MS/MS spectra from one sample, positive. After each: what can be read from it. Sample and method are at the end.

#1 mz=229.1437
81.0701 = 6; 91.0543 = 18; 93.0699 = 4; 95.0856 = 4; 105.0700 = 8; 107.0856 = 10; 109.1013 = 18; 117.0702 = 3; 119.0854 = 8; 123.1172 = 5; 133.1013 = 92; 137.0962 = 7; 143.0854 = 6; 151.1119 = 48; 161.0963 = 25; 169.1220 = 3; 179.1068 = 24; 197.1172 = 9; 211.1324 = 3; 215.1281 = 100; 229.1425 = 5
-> Likely formula C12H20O4 ([M+H]+, ion C12H21O4+). Confidence 0.99. RT = 477 s.
Peak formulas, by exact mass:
  m/z 81.0701 C6H9+
  m/z 91.0543 C7H7+
  m/z 93.0699 C7H9+
  m/z 105.0700 C8H9+
  m/z 107.0856 C8H11+
  m/z 109.1013 C8H13+
  m/z 119.0854 C9H11+
  m/z 123.1172 C9H15+
  m/z 133.1013 C10H13+ (loss of C2H8O4)
  m/z 137.0962 C9H13O+ (loss of C3H8O3)
  m/z 143.0854 C11H11+ (loss of CH10O4)
  m/z 151.1119 C10H15O+ (loss of C2H6O3)
  m/z 161.0963 C11H13O+ (loss of CH8O3)
  m/z 179.1068 C11H15O2+ (loss of CH6O2)
  m/z 197.1172 C11H17O3+ (loss of CH4O)
  m/z 215.1281 C11H19O4+ (loss of CH2)
  m/z 229.1425 C12H21O4+ (precursor)

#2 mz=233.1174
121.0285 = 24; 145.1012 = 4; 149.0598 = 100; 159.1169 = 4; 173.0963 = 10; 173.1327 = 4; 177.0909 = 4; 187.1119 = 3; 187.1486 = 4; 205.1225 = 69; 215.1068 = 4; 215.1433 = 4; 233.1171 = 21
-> Composition C14H17O3+; not identified further. Class: Organooxygen compounds. Confidence 1.00. RT = 481 s.
Peak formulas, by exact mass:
  m/z 121.0285 C7H5O2+
  m/z 149.0598 C9H9O2+ (loss of C5H8O)
  m/z 173.0963 C12H13O+ (loss of C2H4O2)
  m/z 177.0909 C11H13O2+ (loss of C3H4O)
  m/z 205.1225 C13H17O2+ (loss of CO)
  m/z 233.1171 C14H17O3+ (precursor)

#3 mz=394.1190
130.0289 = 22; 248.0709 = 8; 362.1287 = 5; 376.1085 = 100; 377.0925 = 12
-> Likely formula C24H15N3O3 ([M+H]+, ion C24H16N3O3+). Confidence 0.92. RT = 483 s.
Peak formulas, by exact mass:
  m/z 248.0709 C16H10NO2+
  m/z 376.1085 C24H14N3O2+ (loss of H2O)
  m/z 377.0925 C24H13N2O3+ (loss of NH3)

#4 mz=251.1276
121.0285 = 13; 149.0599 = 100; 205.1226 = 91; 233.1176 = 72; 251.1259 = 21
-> Likely formula C14H18O4 ([M+H]+, ion C14H19O4+). Confidence 1.00. RT = 483 s.
Possible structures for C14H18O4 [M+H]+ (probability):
  5-(4-ethoxyphenyl)-3-methyl-5-oxopentanoic acid, CCOc1ccc(C(=O)CC(C)CC(=O)O)cc1 22%
  6-(4-ethoxyphenyl)-6-oxohexanoic acid, CCOc1ccc(C(=O)CCCCC(=O)O)cc1 17%
  not listed 61%
Peak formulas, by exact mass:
  m/z 121.0285 C7H5O2+
  m/z 149.0599 C9H9O2+
  m/z 205.1226 C13H17O2+ (loss of CH2O2)
  m/z 233.1176 C14H17O3+ (loss of H2O)
  m/z 251.1259 C14H19O4+ (precursor)

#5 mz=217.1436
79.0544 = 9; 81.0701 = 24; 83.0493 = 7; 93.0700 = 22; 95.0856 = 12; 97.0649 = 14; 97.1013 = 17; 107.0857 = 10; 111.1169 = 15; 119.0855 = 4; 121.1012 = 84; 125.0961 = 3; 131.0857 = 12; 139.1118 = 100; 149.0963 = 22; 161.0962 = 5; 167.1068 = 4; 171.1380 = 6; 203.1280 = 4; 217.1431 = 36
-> Neutral formula C11H20O4 ([M+H]+); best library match 10-Methoxy-10-oxodecanoic acid, SMILES COC(=O)CCCCCCCCC(=O)O. In shorthand, FA 10:1;O2 methyl ester. RT = 483 s.
Peak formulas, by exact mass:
  m/z 79.0544 C6H7+
  m/z 81.0701 C6H9+
  m/z 83.0493 C5H7O+
  m/z 93.0700 C7H9+
  m/z 95.0856 C7H11+
  m/z 97.0649 C6H9O+
  m/z 97.1013 C7H13+
  m/z 107.0857 C8H11+
  m/z 111.1169 C8H15+
  m/z 119.0855 C9H11+ (loss of C2H10O4)
  m/z 121.1012 C9H13+ (loss of C2H8O4)
  m/z 131.0857 C10H11+ (loss of CH10O4)
  m/z 139.1118 C9H15O+ (loss of C2H6O3)
  m/z 149.0963 C10H13O+ (loss of CH8O3)
  m/z 167.1068 C10H15O2+ (loss of CH6O2)
  m/z 171.1380 C10H19O2+ (loss of CH2O2)
  m/z 203.1280 C10H19O4+ (loss of CH2)
  m/z 217.1431 C11H21O4+ (precursor)

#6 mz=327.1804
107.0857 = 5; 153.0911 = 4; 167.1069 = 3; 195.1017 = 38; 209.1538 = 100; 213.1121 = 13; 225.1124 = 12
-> Best ion formula, uncertain: C17H27O6+. Confidence 0.80. RT = 489 s.
Peak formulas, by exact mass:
  m/z 107.0857 C8H11+
  m/z 195.1017 C11H15O3+
  m/z 209.1538 C13H21O2+
  m/z 213.1121 C11H17O4+
  m/z 225.1124 C12H17O4+

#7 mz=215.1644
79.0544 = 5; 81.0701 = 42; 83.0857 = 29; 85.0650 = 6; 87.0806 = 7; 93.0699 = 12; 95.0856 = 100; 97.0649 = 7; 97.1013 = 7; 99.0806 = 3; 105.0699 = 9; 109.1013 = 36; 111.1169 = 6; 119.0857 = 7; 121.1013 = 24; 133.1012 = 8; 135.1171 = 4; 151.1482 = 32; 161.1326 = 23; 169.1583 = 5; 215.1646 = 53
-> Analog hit: 3-Hydroxydecanoic acid | CCCCCCCC(O)CC(=O)O | [M+H]+ | delta +26.0157 | +C2H2. Formula C12H22O3, [M+H]+. The link is tentative. RT = 493 s.
Peak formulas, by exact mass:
  m/z 79.0544 C6H7+
  m/z 81.0701 C6H9+
  m/z 83.0857 C6H11+
  m/z 85.0650 C5H9O+
  m/z 87.0806 C5H11O+
  m/z 93.0699 C7H9+
  m/z 95.0856 C7H11+
  m/z 97.0649 C6H9O+
  m/z 97.1013 C7H13+
  m/z 99.0806 C6H11O+
  m/z 105.0699 C8H9+
  m/z 109.1013 C8H13+
  m/z 111.1169 C8H15+
  m/z 119.0857 C9H11+ (loss of C3H12O3)
  m/z 121.1013 C9H13+ (loss of C3H10O3)
  m/z 133.1012 C10H13+ (loss of C2H10O3)
  m/z 135.1171 C10H15+ (loss of C2H8O3)
  m/z 161.1326 C12H17+ (loss of 3 H2O)
  m/z 215.1646 C12H23O3+ (precursor)

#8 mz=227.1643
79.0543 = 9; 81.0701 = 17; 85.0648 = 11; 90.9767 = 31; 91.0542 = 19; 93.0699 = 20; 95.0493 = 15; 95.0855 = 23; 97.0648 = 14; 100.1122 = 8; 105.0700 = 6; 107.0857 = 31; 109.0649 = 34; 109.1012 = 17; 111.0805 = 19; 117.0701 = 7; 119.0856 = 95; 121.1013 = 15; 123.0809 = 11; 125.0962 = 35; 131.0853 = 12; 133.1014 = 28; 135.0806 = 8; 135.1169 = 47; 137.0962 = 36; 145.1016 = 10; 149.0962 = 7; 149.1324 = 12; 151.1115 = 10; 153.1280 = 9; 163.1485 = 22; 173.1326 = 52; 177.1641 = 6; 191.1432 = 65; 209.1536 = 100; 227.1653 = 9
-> Composition C13H23O3+; not identified further. Confidence 1.00. RT = 500 s.
Peak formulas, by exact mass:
  m/z 79.0543 C6H7+
  m/z 81.0701 C6H9+
  m/z 85.0648 C5H9O+
  m/z 91.0542 C7H7+
  m/z 93.0699 C7H9+
  m/z 95.0493 C6H7O+
  m/z 95.0855 C7H11+
  m/z 97.0648 C6H9O+
  m/z 105.0700 C8H9+
  m/z 107.0857 C8H11+
  m/z 109.0649 C7H9O+
  m/z 109.1012 C8H13+
  m/z 111.0805 C7H11O+
  m/z 117.0701 C9H9+
  m/z 119.0856 C9H11+
  m/z 121.1013 C9H13+
  m/z 123.0809 C8H11O+
  m/z 125.0962 C8H13O+
  m/z 131.0853 C10H11+ (loss of C3H12O3)
  m/z 133.1014 C10H13+ (loss of C3H10O3)
  m/z 135.1169 C10H15+ (loss of C3H8O3)
  m/z 137.0962 C9H13O+ (loss of C4H10O2)
  m/z 145.1016 C11H13+ (loss of C2H10O3)
  m/z 149.0962 C10H13O+ (loss of C3H10O2)
  m/z 149.1324 C11H17+ (loss of C2H6O3)
  m/z 151.1115 C10H15O+ (loss of C3H8O2)
  m/z 153.1280 C10H17O+ (loss of C3H6O2)
  m/z 163.1485 C12H19+ (loss of CH2O2 + H2O)
  m/z 173.1326 C13H17+ (loss of 3 H2O)
  m/z 191.1432 C13H19O+ (loss of 2 H2O)
  m/z 209.1536 C13H21O2+ (loss of H2O)
  m/z 227.1653 C13H23O3+ (precursor)

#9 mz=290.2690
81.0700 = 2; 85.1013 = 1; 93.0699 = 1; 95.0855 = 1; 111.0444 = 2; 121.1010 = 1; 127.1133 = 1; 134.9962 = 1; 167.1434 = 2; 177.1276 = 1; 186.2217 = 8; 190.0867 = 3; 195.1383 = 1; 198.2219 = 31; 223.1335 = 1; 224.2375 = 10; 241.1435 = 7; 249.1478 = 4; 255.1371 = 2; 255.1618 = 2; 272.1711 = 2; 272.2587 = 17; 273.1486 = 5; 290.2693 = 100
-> Likely formula C16H35NO3 ([M+H]+, ion C16H36NO3+). Class: Organonitrogen compounds. Confidence 0.97. RT = 505 s.
Possible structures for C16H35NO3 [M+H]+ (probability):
  2-(dodecylamino)-2-(hydroxymethyl)propane-1,3-diol, CCCCCCCCCCCCNC(CO)(CO)CO 36%
  not listed 64%
Peak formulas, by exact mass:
  m/z 81.0700 C6H9+
  m/z 186.2217 C12H28N+
  m/z 198.2219 C13H28N+ (loss of C3H8O3)
  m/z 224.2375 C15H30N+ (loss of CH6O3)
  m/z 272.2587 C16H34NO2+ (loss of H2O)
  m/z 290.2693 C16H36NO3+ (precursor)

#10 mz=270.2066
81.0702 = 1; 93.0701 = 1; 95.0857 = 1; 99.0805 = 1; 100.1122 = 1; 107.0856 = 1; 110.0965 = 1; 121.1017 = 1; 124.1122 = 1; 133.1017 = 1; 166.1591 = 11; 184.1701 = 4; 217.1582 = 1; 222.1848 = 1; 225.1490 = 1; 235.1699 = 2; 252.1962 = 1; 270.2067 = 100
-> Composition C15H28NO3+; not identified further. Confidence 0.99. RT = 507 s.
Peak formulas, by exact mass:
  m/z 81.0702 C6H9+
  m/z 93.0701 C7H9+
  m/z 95.0857 C7H11+
  m/z 99.0805 C6H11O+
  m/z 100.1122 C6H14N+
  m/z 107.0856 C8H11+
  m/z 110.0965 C7H12N+
  m/z 121.1017 C9H13+
  m/z 124.1122 C8H14N+
  m/z 133.1017 C10H13+
  m/z 166.1591 C11H20N+
  m/z 184.1701 C11H22NO+ (loss of C4H6O2)
  m/z 217.1582 C15H21O+ (loss of 2 H2O + NH3)
  m/z 222.1848 C14H24NO+ (loss of CH4O2)
  m/z 225.1490 C13H21O3+ (loss of C2H7N)
  m/z 235.1699 C15H23O2+ (loss of H2O + NH3)
  m/z 252.1962 C15H26NO2+ (loss of H2O)
  m/z 270.2067 C15H28NO3+ (precursor)

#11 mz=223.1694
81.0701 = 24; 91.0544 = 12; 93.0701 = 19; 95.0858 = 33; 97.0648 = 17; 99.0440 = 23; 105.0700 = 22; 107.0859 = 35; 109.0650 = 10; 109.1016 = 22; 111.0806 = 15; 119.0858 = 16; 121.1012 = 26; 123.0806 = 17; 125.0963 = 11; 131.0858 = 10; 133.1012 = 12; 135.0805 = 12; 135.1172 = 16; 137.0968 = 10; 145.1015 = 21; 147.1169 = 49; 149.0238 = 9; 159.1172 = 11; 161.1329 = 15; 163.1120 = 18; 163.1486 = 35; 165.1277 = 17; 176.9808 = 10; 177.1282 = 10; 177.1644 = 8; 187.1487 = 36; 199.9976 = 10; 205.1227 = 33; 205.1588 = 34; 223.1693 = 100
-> Composition C14H23O2+; not identified further. Confidence 1.00. RT = 515 s.
Peak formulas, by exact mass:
  m/z 81.0701 C6H9+
  m/z 91.0544 C7H7+
  m/z 93.0701 C7H9+
  m/z 95.0858 C7H11+
  m/z 97.0648 C6H9O+
  m/z 99.0440 C5H7O2+
  m/z 105.0700 C8H9+
  m/z 107.0859 C8H11+
  m/z 109.0650 C7H9O+
  m/z 109.1016 C8H13+
  m/z 111.0806 C7H11O+
  m/z 119.0858 C9H11+
  m/z 121.1012 C9H13+
  m/z 123.0806 C8H11O+
  m/z 125.0963 C8H13O+ (loss of C6H10O)
  m/z 133.1012 C10H13+ (loss of C4H10O2)
  m/z 135.0805 C9H11O+ (loss of C5H12O)
  m/z 135.1172 C10H15+ (loss of C4H8O2)
  m/z 137.0968 C9H13O+ (loss of C5H10O)
  m/z 145.1015 C11H13+ (loss of C3H10O2)
  m/z 147.1169 C11H15+ (loss of C3H8O2)
  m/z 159.1172 C12H15+ (loss of C2H8O2)
  m/z 161.1329 C12H17+ (loss of C2H6O2)
  m/z 163.1120 C11H15O+ (loss of C3H8O)
  m/z 163.1486 C12H19+ (loss of C2H4O2)
  m/z 165.1277 C11H17O+ (loss of C3H6O)
  m/z 177.1282 C12H17O+ (loss of C2H6O)
  m/z 177.1644 C13H21+ (loss of CH2O2)
  m/z 187.1487 C14H19+ (loss of 2 H2O)
  m/z 205.1588 C14H21O+ (loss of H2O)
  m/z 223.1693 C14H23O2+ (precursor)

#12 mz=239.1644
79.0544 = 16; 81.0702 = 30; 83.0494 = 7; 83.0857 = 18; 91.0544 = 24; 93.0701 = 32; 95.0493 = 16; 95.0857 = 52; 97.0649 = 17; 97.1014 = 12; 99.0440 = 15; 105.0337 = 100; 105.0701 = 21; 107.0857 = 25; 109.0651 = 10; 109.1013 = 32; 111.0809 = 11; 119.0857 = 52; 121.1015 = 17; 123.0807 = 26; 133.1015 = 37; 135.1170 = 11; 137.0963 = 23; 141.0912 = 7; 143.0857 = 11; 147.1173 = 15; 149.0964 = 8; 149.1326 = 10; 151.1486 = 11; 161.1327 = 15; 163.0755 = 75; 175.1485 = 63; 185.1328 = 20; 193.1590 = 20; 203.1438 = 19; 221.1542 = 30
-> Level 3: related to the [M+H-H2O]+ ion of Brassylic acid, O=C(O)CCCCCCCCCCCC(=O)O, with +C (+12.0000 Da). That gives C14H23O3+. The link is tentative. RT = 518 s.
Peak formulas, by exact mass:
  m/z 79.0544 C6H7+
  m/z 81.0702 C6H9+
  m/z 83.0494 C5H7O+
  m/z 83.0857 C6H11+
  m/z 91.0544 C7H7+
  m/z 93.0701 C7H9+
  m/z 95.0493 C6H7O+
  m/z 95.0857 C7H11+
  m/z 97.0649 C6H9O+
  m/z 97.1014 C7H13+
  m/z 105.0701 C8H9+
  m/z 107.0857 C8H11+
  m/z 109.0651 C7H9O+
  m/z 109.1013 C8H13+
  m/z 111.0809 C7H11O+
  m/z 119.0857 C9H11+
  m/z 121.1015 C9H13+
  m/z 123.0807 C8H11O+
  m/z 133.1015 C10H13+
  m/z 135.1170 C10H15+
  m/z 137.0963 C9H13O+
  m/z 141.0912 C8H13O2+ (loss of C6H10O)
  m/z 143.0857 C11H11+ (loss of C3H12O3)
  m/z 147.1173 C11H15+ (loss of C3H8O3)
  m/z 149.1326 C11H17+ (loss of C3H6O3)
  m/z 161.1327 C12H17+ (loss of C2H6O3)
  m/z 175.1485 C13H19+ (loss of CH2O2 + H2O)
  m/z 185.1328 C14H17+ (loss of 3 H2O)
  m/z 193.1590 C13H21O+ (loss of CH2O2)
  m/z 203.1438 C14H19O+ (loss of 2 H2O)
  m/z 221.1542 C14H21O2+ (loss of H2O)

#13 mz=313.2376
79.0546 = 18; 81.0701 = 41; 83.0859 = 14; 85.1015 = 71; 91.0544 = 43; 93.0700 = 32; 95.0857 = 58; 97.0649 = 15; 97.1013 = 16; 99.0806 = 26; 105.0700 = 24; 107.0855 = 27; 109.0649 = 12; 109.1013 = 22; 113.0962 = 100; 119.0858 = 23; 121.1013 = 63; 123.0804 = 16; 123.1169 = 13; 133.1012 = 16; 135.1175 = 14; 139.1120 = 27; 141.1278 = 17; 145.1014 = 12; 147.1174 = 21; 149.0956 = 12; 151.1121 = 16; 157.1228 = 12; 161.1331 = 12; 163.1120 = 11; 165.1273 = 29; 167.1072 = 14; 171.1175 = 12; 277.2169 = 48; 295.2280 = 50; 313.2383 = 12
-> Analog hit: FA 18:2;O3 | [M+H-H2O]+ | delta +2.0157 | +H2. That gives C18H33O4+. The formula is firmer than the structure. RT = 521 s.
Peak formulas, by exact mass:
  m/z 79.0546 C6H7+
  m/z 81.0701 C6H9+
  m/z 83.0859 C6H11+
  m/z 85.1015 C6H13+
  m/z 91.0544 C7H7+
  m/z 93.0700 C7H9+
  m/z 95.0857 C7H11+
  m/z 97.0649 C6H9O+
  m/z 97.1013 C7H13+
  m/z 99.0806 C6H11O+
  m/z 105.0700 C8H9+
  m/z 107.0855 C8H11+
  m/z 109.0649 C7H9O+
  m/z 109.1013 C8H13+
  m/z 113.0962 C7H13O+
  m/z 119.0858 C9H11+
  m/z 121.1013 C9H13+
  m/z 123.0804 C8H11O+
  m/z 123.1169 C9H15+
  m/z 133.1012 C10H13+
  m/z 135.1175 C10H15+
  m/z 139.1120 C9H15O+
  m/z 145.1014 C11H13+
  m/z 147.1174 C11H15+
  m/z 149.0956 C10H13O+
  m/z 151.1121 C10H15O+
  m/z 161.1331 C12H17+
  m/z 163.1120 C11H15O+
  m/z 165.1273 C11H17O+
  m/z 171.1175 C13H15+
  m/z 277.2169 C18H29O2+ (loss of 2 H2O)
  m/z 295.2280 C18H31O3+ (loss of H2O)
  m/z 313.2383 C18H33O4+ (precursor)

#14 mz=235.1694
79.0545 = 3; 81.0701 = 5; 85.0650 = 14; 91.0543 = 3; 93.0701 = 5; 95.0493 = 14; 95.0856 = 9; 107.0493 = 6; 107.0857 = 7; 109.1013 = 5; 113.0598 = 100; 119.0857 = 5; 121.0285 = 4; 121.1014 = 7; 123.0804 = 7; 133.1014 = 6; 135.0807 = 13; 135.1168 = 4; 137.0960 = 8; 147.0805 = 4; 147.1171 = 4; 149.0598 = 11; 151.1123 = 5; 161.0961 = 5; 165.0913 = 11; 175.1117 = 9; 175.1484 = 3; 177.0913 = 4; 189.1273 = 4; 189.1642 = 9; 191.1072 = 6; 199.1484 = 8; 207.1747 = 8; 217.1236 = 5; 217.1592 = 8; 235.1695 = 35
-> Composition C15H23O2+; not identified further. Confidence 1.00. RT = 536 s.
Peak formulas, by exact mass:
  m/z 81.0701 C6H9+
  m/z 85.0650 C5H9O+
  m/z 93.0701 C7H9+
  m/z 95.0493 C6H7O+
  m/z 95.0856 C7H11+
  m/z 107.0493 C7H7O+
  m/z 107.0857 C8H11+
  m/z 109.1013 C8H13+
  m/z 113.0598 C6H9O2+
  m/z 119.0857 C9H11+
  m/z 121.1014 C9H13+
  m/z 123.0804 C8H11O+
  m/z 133.1014 C10H13+
  m/z 135.0807 C9H11O+
  m/z 135.1168 C10H15+
  m/z 137.0960 C9H13O+ (loss of C6H10O)
  m/z 147.1171 C11H15+ (loss of C4H8O2)
  m/z 149.0598 C9H9O2+ (loss of C6H14)
  m/z 151.1123 C10H15O+ (loss of C5H8O)
  m/z 161.0961 C11H13O+ (loss of C4H10O)
  m/z 165.0913 C10H13O2+ (loss of C5H10)
  m/z 175.1117 C12H15O+ (loss of C3H8O)
  m/z 189.1273 C13H17O+ (loss of C2H6O)
  m/z 189.1642 C14H21+ (loss of CH2O2)
  m/z 191.1072 C12H15O2+ (loss of C3H8)
  m/z 199.1484 C15H19+ (loss of 2 H2O)
  m/z 207.1747 C14H23O+ (loss of CO)
  m/z 217.1592 C15H21O+ (loss of H2O)
  m/z 235.1695 C15H23O2+ (precursor)

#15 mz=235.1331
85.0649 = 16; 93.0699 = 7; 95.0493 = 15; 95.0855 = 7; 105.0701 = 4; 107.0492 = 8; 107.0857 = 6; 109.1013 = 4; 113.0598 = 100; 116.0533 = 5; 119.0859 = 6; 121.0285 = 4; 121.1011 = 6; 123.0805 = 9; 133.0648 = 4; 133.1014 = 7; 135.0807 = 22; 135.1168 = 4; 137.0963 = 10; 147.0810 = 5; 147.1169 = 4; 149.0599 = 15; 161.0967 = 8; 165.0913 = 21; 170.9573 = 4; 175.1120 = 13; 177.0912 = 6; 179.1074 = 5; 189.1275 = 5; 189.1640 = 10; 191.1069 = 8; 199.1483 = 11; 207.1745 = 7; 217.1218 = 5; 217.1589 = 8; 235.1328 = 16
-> Composition C14H19O3+; not identified further. Confidence 1.00. RT = 538 s.
Peak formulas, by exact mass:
  m/z 85.0649 C5H9O+
  m/z 93.0699 C7H9+
  m/z 95.0493 C6H7O+
  m/z 95.0855 C7H11+
  m/z 107.0492 C7H7O+
  m/z 107.0857 C8H11+
  m/z 109.1013 C8H13+
  m/z 113.0598 C6H9O2+
  m/z 119.0859 C9H11+
  m/z 121.1011 C9H13+
  m/z 123.0805 C8H11O+
  m/z 133.1014 C10H13+
  m/z 135.0807 C9H11O+
  m/z 137.0963 C9H13O+ (loss of C5H6O2)
  m/z 147.0810 C10H11O+ (loss of C4H8O2)
  m/z 147.1169 C11H15+ (loss of C3H4O3)
  m/z 149.0599 C9H9O2+ (loss of C5H10O)
  m/z 161.0967 C11H13O+ (loss of C3H6O2)
  m/z 165.0913 C10H13O2+ (loss of C4H6O)
  m/z 175.1120 C12H15O+ (loss of C2H4O2)
  m/z 177.0912 C11H13O2+ (loss of C3H6O)
  m/z 179.1074 C11H15O2+ (loss of C3H4O)
  m/z 189.1275 C13H17O+ (loss of CH2O2)
  m/z 191.1069 C12H15O2+ (loss of C2H4O)
  m/z 217.1218 C14H17O2+ (loss of H2O)
  m/z 235.1328 C14H19O3+ (precursor)

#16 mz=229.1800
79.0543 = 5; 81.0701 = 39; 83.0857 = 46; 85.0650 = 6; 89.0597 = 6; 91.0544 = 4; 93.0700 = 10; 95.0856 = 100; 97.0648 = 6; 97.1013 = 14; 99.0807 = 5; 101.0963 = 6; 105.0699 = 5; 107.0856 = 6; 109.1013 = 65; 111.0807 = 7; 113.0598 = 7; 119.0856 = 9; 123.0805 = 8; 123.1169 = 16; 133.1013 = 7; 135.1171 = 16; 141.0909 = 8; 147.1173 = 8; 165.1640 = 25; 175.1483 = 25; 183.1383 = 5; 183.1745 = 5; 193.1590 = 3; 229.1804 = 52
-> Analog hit: Brassylic acid | O=C(O)CCCCCCCCCCCC(=O)O | [M+H-H2O]+ | delta +2.0157 | +H2. Ion formula C13H25O3+. Probably two more hydrogens (a reduced form); the site is not known. Treat the relationship as a lead only. RT = 550 s.
Peak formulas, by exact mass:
  m/z 79.0543 C6H7+
  m/z 81.0701 C6H9+
  m/z 83.0857 C6H11+
  m/z 85.0650 C5H9O+
  m/z 91.0544 C7H7+
  m/z 93.0700 C7H9+
  m/z 95.0856 C7H11+
  m/z 97.0648 C6H9O+
  m/z 97.1013 C7H13+
  m/z 99.0807 C6H11O+
  m/z 101.0963 C6H13O+
  m/z 105.0699 C8H9+
  m/z 107.0856 C8H11+
  m/z 109.1013 C8H13+
  m/z 111.0807 C7H11O+
  m/z 119.0856 C9H11+
  m/z 123.1169 C9H15+
  m/z 133.1013 C10H13+ (loss of C3H12O3)
  m/z 135.1171 C10H15+ (loss of C3H10O3)
  m/z 147.1173 C11H15+ (loss of C2H10O3)
  m/z 165.1640 C12H21+ (loss of CH2O2 + H2O)
  m/z 175.1483 C13H19+ (loss of 3 H2O)
  m/z 183.1745 C12H23O+ (loss of CH2O2)
  m/z 193.1590 C13H21O+ (loss of 2 H2O)
  m/z 229.1804 C13H25O3+ (precursor)

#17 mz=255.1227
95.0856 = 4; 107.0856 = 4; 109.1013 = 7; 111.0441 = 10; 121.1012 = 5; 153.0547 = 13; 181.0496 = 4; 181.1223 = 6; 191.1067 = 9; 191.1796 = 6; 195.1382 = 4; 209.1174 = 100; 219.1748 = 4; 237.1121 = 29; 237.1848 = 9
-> Composition C13H19O5+; not identified further. Confidence 1.00. RT = 555 s.
Peak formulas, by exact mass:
  m/z 95.0856 C7H11+
  m/z 109.1013 C8H13+
  m/z 111.0441 C6H7O2+
  m/z 121.1012 C9H13+
  m/z 153.0547 C8H9O3+
  m/z 181.1223 C11H17O2+ (loss of C2H2O3)
  m/z 191.1067 C12H15O2+ (loss of CH2O2 + H2O)
  m/z 209.1174 C12H17O3+ (loss of CH2O2)
  m/z 237.1121 C13H17O4+ (loss of H2O)

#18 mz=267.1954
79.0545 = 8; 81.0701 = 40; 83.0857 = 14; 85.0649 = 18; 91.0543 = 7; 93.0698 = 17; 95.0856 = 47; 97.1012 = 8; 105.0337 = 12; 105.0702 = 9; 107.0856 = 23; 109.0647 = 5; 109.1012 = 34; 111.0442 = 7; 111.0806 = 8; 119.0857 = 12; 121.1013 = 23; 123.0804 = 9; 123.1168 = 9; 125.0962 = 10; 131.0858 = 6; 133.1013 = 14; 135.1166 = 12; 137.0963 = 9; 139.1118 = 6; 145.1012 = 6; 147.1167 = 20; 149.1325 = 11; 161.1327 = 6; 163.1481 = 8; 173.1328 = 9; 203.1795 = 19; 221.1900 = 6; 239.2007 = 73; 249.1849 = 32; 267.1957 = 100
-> Composition C16H27O3+; not identified further. Confidence 0.99. RT = 557 s.
Peak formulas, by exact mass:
  m/z 79.0545 C6H7+
  m/z 81.0701 C6H9+
  m/z 83.0857 C6H11+
  m/z 85.0649 C5H9O+
  m/z 91.0543 C7H7+
  m/z 93.0698 C7H9+
  m/z 95.0856 C7H11+
  m/z 97.1012 C7H13+
  m/z 105.0337 C7H5O+
  m/z 105.0702 C8H9+
  m/z 107.0856 C8H11+
  m/z 109.0647 C7H9O+
  m/z 109.1012 C8H13+
  m/z 111.0442 C6H7O2+
  m/z 111.0806 C7H11O+
  m/z 119.0857 C9H11+
  m/z 121.1013 C9H13+
  m/z 123.0804 C8H11O+
  m/z 123.1168 C9H15+
  m/z 125.0962 C8H13O+
  m/z 131.0858 C10H11+
  m/z 133.1013 C10H13+
  m/z 135.1166 C10H15+
  m/z 137.0963 C9H13O+
  m/z 139.1118 C9H15O+
  m/z 145.1012 C11H13+
  m/z 147.1167 C11H15+
  m/z 149.1325 C11H17+
  m/z 161.1327 C12H17+
  m/z 163.1481 C12H19+
  m/z 173.1328 C13H17+ (loss of C3H10O3)
  m/z 203.1795 C15H23+ (loss of CH2O2 + H2O)
  m/z 221.1900 C15H25O+ (loss of CH2O2)
  m/z 239.2007 C15H27O2+ (loss of CO)
  m/z 249.1849 C16H25O2+ (loss of H2O)
  m/z 267.1957 C16H27O3+ (precursor)

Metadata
Source given for the study: environmental samples
MS platform: Q Exactive
This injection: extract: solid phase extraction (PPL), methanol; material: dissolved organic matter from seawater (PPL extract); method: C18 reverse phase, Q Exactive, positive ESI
Title: Lab ETNP 2017 and 2018
